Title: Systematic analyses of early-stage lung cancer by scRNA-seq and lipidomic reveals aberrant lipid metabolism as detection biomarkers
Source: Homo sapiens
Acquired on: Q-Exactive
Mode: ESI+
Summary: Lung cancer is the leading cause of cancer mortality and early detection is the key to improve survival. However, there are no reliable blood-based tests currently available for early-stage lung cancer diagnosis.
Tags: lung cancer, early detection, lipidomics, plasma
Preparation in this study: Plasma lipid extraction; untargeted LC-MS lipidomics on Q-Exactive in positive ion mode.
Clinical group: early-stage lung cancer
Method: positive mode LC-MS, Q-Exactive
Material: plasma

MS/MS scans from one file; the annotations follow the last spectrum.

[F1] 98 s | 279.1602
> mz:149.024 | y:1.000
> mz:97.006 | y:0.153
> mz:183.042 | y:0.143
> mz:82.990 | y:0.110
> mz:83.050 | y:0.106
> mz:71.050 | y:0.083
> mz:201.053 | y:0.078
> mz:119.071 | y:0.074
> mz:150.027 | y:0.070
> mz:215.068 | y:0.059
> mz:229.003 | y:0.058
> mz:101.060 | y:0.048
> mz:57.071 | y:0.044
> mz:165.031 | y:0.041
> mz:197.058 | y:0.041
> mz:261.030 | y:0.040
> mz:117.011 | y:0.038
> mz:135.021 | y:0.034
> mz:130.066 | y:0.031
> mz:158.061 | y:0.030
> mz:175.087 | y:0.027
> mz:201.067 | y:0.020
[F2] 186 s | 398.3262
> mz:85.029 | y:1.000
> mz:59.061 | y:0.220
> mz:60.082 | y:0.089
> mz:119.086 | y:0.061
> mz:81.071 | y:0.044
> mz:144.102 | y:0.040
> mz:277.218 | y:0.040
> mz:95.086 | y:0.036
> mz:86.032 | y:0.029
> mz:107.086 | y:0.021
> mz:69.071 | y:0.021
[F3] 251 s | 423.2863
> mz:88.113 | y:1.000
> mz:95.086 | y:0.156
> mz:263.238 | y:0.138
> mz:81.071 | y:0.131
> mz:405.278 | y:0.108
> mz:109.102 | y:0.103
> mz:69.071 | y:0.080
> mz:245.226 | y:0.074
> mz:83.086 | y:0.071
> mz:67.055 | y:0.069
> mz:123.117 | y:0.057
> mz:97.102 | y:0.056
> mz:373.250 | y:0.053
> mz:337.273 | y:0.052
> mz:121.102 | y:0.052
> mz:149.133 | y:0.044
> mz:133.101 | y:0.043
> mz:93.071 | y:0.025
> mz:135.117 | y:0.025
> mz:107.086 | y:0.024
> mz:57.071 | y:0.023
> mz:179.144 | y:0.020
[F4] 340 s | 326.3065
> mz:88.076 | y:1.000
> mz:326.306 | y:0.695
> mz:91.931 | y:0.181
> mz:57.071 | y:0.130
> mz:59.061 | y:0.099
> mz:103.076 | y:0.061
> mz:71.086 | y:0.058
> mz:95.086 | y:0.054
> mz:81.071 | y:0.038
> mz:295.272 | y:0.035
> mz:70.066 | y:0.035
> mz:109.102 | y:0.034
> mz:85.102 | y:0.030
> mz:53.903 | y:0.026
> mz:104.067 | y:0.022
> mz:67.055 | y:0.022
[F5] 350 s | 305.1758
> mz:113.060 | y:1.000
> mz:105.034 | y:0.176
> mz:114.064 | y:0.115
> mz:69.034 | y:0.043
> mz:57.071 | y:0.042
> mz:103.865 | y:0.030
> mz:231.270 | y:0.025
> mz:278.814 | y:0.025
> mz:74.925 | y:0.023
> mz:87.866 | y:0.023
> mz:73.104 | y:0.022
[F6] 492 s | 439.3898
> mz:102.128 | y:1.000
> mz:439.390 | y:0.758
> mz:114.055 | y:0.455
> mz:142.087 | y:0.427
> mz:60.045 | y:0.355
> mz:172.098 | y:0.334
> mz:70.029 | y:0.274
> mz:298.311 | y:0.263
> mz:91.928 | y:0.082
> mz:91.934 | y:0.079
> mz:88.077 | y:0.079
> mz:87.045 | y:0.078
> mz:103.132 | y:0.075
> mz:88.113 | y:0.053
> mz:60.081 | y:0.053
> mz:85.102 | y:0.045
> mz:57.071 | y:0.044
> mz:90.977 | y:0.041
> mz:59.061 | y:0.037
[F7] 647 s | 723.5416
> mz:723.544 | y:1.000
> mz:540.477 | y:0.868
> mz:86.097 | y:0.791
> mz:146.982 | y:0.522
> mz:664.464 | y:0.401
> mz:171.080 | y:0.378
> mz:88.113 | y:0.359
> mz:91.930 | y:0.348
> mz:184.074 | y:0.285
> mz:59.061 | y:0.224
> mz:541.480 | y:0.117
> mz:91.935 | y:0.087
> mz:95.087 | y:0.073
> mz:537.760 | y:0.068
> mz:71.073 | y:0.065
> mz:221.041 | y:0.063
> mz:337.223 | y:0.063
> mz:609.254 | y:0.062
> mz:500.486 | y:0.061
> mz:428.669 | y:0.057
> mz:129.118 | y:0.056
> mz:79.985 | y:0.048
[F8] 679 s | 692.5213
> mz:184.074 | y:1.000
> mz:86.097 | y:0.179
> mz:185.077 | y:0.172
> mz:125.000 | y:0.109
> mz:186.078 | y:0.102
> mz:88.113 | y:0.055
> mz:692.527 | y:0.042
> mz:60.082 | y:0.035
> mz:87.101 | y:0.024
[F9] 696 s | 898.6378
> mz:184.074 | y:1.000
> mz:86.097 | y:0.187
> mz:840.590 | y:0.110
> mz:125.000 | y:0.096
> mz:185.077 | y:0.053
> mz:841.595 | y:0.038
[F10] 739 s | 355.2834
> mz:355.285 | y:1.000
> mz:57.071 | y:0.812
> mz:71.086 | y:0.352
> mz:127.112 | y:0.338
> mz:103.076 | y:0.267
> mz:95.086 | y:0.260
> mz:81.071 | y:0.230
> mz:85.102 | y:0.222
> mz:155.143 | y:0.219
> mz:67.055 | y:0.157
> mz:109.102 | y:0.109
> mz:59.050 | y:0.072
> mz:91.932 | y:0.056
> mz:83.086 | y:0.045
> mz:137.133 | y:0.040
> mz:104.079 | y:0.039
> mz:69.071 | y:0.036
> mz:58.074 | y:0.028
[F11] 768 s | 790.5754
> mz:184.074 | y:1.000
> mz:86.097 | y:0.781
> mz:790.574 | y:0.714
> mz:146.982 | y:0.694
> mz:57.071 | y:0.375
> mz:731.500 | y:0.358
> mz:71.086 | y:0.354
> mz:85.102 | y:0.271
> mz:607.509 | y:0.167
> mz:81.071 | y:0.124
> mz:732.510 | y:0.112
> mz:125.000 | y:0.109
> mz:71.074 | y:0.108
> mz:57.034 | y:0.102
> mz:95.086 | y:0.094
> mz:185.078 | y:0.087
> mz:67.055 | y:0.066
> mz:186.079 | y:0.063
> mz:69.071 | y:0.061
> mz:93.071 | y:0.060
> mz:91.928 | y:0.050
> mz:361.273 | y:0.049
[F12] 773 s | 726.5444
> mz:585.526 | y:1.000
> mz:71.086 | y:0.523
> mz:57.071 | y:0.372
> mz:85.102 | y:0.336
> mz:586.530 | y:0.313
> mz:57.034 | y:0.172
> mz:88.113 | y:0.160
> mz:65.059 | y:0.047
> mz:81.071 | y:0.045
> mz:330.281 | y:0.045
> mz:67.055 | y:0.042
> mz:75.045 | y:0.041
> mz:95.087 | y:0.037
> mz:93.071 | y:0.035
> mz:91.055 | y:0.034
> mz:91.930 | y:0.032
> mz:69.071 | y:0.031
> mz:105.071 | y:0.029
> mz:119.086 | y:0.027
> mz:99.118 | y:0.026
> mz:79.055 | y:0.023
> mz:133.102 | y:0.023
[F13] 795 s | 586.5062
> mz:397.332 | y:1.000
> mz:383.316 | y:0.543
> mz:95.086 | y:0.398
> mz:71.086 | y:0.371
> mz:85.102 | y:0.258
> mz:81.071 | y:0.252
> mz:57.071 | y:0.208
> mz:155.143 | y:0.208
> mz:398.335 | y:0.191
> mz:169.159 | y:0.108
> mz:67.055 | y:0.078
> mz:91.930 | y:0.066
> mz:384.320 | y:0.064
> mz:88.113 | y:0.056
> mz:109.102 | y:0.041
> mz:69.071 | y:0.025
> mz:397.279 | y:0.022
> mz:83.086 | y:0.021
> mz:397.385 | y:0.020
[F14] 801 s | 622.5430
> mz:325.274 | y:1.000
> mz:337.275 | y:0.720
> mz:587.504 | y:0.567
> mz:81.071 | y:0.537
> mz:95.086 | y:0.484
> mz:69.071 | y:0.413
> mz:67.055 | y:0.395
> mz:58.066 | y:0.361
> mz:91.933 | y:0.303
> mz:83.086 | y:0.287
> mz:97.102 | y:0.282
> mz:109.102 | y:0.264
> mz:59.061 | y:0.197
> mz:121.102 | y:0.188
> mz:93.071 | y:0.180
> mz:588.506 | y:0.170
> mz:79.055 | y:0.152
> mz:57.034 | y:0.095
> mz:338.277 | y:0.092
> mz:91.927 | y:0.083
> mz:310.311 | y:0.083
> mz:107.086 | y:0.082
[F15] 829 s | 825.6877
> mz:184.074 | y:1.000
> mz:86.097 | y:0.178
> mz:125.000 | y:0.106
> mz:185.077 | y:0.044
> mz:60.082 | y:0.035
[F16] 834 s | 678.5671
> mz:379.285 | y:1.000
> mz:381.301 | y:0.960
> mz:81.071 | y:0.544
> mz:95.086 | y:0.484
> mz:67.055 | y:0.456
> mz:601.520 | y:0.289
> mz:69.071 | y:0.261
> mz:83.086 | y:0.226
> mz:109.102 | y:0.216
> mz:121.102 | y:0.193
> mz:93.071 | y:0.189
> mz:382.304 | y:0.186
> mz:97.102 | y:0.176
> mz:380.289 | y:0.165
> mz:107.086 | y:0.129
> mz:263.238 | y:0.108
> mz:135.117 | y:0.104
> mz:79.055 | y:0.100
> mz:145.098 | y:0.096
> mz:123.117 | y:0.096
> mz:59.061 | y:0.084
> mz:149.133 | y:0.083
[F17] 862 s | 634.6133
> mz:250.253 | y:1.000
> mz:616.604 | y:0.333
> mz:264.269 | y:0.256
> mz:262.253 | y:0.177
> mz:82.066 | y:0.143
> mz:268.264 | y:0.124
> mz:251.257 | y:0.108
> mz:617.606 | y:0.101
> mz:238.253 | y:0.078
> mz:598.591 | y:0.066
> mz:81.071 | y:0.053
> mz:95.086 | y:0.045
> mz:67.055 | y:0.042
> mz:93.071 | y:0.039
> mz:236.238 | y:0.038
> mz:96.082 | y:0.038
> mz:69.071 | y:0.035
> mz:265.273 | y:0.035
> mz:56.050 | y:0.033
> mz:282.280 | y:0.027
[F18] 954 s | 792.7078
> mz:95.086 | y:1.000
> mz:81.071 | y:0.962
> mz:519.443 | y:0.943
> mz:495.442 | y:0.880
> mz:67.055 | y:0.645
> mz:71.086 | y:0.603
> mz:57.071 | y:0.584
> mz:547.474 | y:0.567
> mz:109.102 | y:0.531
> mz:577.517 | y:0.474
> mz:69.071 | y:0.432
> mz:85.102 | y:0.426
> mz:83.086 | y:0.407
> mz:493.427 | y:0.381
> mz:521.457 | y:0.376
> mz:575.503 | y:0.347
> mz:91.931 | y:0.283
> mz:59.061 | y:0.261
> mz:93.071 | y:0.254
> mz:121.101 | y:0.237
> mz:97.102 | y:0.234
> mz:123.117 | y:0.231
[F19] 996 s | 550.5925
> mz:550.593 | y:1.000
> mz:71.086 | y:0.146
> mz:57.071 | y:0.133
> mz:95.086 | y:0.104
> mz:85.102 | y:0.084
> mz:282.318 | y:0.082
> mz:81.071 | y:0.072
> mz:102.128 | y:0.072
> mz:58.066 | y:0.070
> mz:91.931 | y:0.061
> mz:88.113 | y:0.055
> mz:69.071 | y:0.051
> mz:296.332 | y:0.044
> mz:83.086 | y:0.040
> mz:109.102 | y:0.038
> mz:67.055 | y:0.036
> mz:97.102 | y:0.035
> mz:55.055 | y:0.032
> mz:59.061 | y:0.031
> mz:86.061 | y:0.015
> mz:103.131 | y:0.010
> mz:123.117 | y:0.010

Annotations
F1 (279.1602): C16H23O4+; most likely C16H22O4 as [M+H]+. No structure assigned. Class: Benzene and substituted derivatives.
Peak formulas, by exact mass: 149.024: C8H5O3+; 119.071: C5H11O3+; 101.060: C5H9O2+; 83.050: C5H7O+; 71.050: C4H7O+; 57.071: C4H9+
Possible structures for C16H22O4 [M+H]+ (probability): Octyl hydrogen phthalate, CCCCCCCCOC(=O)c1ccccc1C(=O)O, p=0.09; Diisobutyl phthalate, CC(C)COC(=O)c1ccccc1C(=O)OCC(C)C, p=0.08; Dibutyl phthalate, CCCCOC(=O)c1ccccc1C(=O)OCCCC, p=0.08; none of these, p=0.75
F2 (398.3262): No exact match. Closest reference: CAR 16:0 ([M+H]+ 400.3421), shifted by -2.0157 (-H2). Formula C23H43NO4, [M+H]+. Reads as two fewer hydrogens (one more ring or double bond). The formula is firmer than the structure.
Peak formulas, by exact mass: 144.102: C7H14NO2+; 95.086: C7H11+; 85.029: C4H5O2+; 81.071: C6H9+; 69.071: C5H9+; 60.082: C3H10N+
F3 (423.2863): Best formula C23H38N2O5 as [M+H]+; not identified further.
Peak formulas, by exact mass: 405.278: C23H37N2O4+; 373.250: C22H33N2O3+; 263.238: C18H31O+; 149.133: C11H17+; 133.101: C10H13+; 123.117: C9H15+; 121.102: C9H13+; 109.102: C8H13+; 97.102: C7H13+; 95.086: C7H11+; 88.113: C5H14N+; 83.086: C6H11+; 81.071: C6H9+; 69.071: C5H9+; 67.055: C5H7+
F4 (326.3065): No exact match. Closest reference: Palmitoylethanolamide, CCCCCCCCCCCCCCCC(=O)NCCO ([M+H]+ 300.2897), shifted by +26.0157 (+C2H2). Likely C20H39NO2, observed as [M+H]+. The link is tentative.
Peak formulas, by exact mass: 326.306: C20H40NO2+ (precursor); 109.102: C8H13+; 95.086: C7H11+; 88.076: C4H10NO+; 85.102: C6H13+; 81.071: C6H9+; 71.086: C5H11+; 70.066: C4H8N+; 67.055: C5H7+; 57.071: C4H9+
F5 (305.1758): The ion is C18H25O4+.
Peak formulas, by exact mass: 113.060: C6H9O2+; 105.034: C7H5O+; 69.034: C4H5O+; 57.071: C4H9+
F6 (439.3898): Formula C26H50N2O3 ([M+H]+), rings plus double bonds: 3. No structure assigned.
Peak formulas, by exact mass: 439.390: C26H51N2O3+ (precursor); 298.311: C19H40NO+; 172.098: C8H14NO3+; 142.087: C7H12NO2+; 114.055: C5H8NO2+; 102.128: C6H16N+; 88.113: C5H14N+; 88.077: C4H10NO+; 87.045: C4H7O2+; 85.102: C6H13+; 70.029: C3H4NO+; 60.081: C3H10N+; 60.045: C2H6NO+; 57.071: C4H9+
F7 (723.5416): C39H77N2NaO6P+; most likely C39H77N2O6P as [M+Na]+. No structure assigned. Class: Sphingolipids.
Peak formulas, by exact mass: 723.544: C39H77N2NaO6P+ (precursor); 540.477: C34H63NNaO2+; 95.087: C7H11+; 88.113: C5H14N+; 86.097: C5H12N+; 59.061: C2H7N2+
F8 (692.5213): Level 3: PC 29:0 | C37H74NO8P | [M+H]+.
Peak formulas, by exact mass: 692.527: C37H75NO8P+ (precursor); 125.000: C2H6O4P+; 88.113: C5H14N+; 86.097: C5H12N+
F9 (898.6378): Precursor ion composition C53H89NO8P+; no structure assigned.
Peak formulas, by exact mass: 840.590: C50H83NO7P+; 125.000: C2H6O4P+; 86.097: C5H12N+
F10 (355.2834): The ion is C21H39O4+. May be an in-source fragment.
Peak formulas, by exact mass: 355.285: C21H39O4+ (precursor); 155.143: C10H19O+; 137.133: C10H17+; 127.112: C8H15O+; 109.102: C8H13+; 103.076: C5H11O2+; 95.086: C7H11+; 85.102: C6H13+; 83.086: C6H11+; 81.071: C6H9+; 71.086: C5H11+; 69.071: C5H9+; 67.055: C5H7+; 59.050: C3H7O+; 57.071: C4H9+
F11 (790.5754): The ion is C44H82NNaO7P+. Class: Glycerophospholipids.
Peak formulas, by exact mass: 790.574: C44H82NNaO7P+ (precursor); 732.510: C41H74NaO7P+•; 731.500: C41H73NaO7P+; 361.273: C21H38NaO3+; 146.982: C2H5NaO4P+; 95.086: C7H11+; 93.071: C7H9+; 86.097: C5H12N+; 85.102: C6H13+; 81.071: C6H9+; 71.086: C5H11+; 69.071: C5H9+; 67.055: C5H7+; 57.071: C4H9+; 57.034: C3H5O+
F12 (726.5444): [M+H]+ of LPE 36:4, C41H76NO7P.
Peak formulas, by exact mass: 585.526: C39H69O3+; 330.281: C22H36NO+; 88.113: C5H14N+; 85.102: C6H13+; 81.071: C6H9+; 75.045: C3H7O2+; 71.086: C5H11+; 67.055: C5H7+; 57.071: C4H9+; 57.034: C3H5O+
F13 (586.5062): Level 3: TG 31:0 | C34H64O6 | [M+NH4]+.
Peak formulas, by exact mass: 397.332: C24H45O4+; 383.316: C23H43O4+; 169.159: C11H21O+; 155.143: C10H19O+; 109.102: C8H13+; 95.086: C7H11+; 88.113: C5H14N+; 85.102: C6H13+; 81.071: C6H9+; 71.086: C5H11+; 67.055: C5H7+; 57.071: C4H9+
F14 (622.5430): The ion is C38H72NO5+. Class: Glycerolipids.
Peak formulas, by exact mass: 587.504: C38H67O4+; 337.275: C21H37O3+; 325.274: C20H37O3+; 310.311: C20H40NO+; 121.102: C9H13+; 109.102: C8H13+; 107.086: C8H11+; 97.102: C7H13+; 95.086: C7H11+; 93.071: C7H9+; 83.086: C6H11+; 81.071: C6H9+; 79.055: C6H7+; 69.071: C5H9+; 67.055: C5H7+; 57.034: C3H5O+
F15 (825.6877): The ion is C48H94N2O6P+.
Peak formulas, by exact mass: 125.000: C2H6O4P+; 86.097: C5H12N+
F16 (678.5671): The ion is C41H76NO6+. Class: Glycerolipids.
Peak formulas, by exact mass: 601.520: C39H69O4+; 381.301: C23H41O4+; 379.285: C23H39O4+; 263.238: C18H31O+; 149.133: C11H17+; 135.117: C10H15+; 123.117: C9H15+; 121.102: C9H13+; 109.102: C8H13+; 107.086: C8H11+; 97.102: C7H13+; 95.086: C7H11+; 93.071: C7H9+; 83.086: C6H11+; 81.071: C6H9+; 79.055: C6H7+; 69.071: C5H9+; 67.055: C5H7+
F17 (634.6133): C41H80NO3+; most likely C41H79NO3 as [M+H]+. No structure assigned. Class: Sphingolipids.
Peak formulas, by exact mass: 616.604: C41H78NO2+; 268.264: C17H34NO+; 264.269: C18H34N+; 262.253: C18H32N+; 250.253: C17H32N+; 238.253: C16H32N+; 95.086: C7H11+; 82.066: C5H8N+; 81.071: C6H9+; 67.055: C5H7+
F18 (792.7078): The ion is C49H94NO6+. Class: Glycerolipids.
Peak formulas, by exact mass: 547.474: C35H63O4+; 521.457: C33H61O4+; 519.443: C33H59O4+; 495.442: C31H59O4+; 493.427: C31H57O4+; 123.117: C9H15+; 121.101: C9H13+; 109.102: C8H13+; 97.102: C7H13+; 95.086: C7H11+; 93.071: C7H9+; 85.102: C6H13+; 83.086: C6H11+; 81.071: C6H9+; 71.086: C5H11+; 69.071: C5H9+; 67.055: C5H7+; 57.071: C4H9+
F19 (550.5925): The ion is C37H76NO+.
Peak formulas, by exact mass: 550.593: C37H76NO+ (precursor); 296.332: C20H42N+; 282.318: C19H40N+; 123.117: C9H15+; 109.102: C8H13+; 102.128: C6H16N+; 97.102: C7H13+; 95.086: C7H11+; 88.113: C5H14N+; 86.061: C4H8NO+; 85.102: C6H13+; 83.086: C6H11+; 81.071: C6H9+; 71.086: C5H11+; 69.071: C5H9+; 67.055: C5H7+; 58.066: C3H8N+; 57.071: C4H9+; 55.055: C4H7+
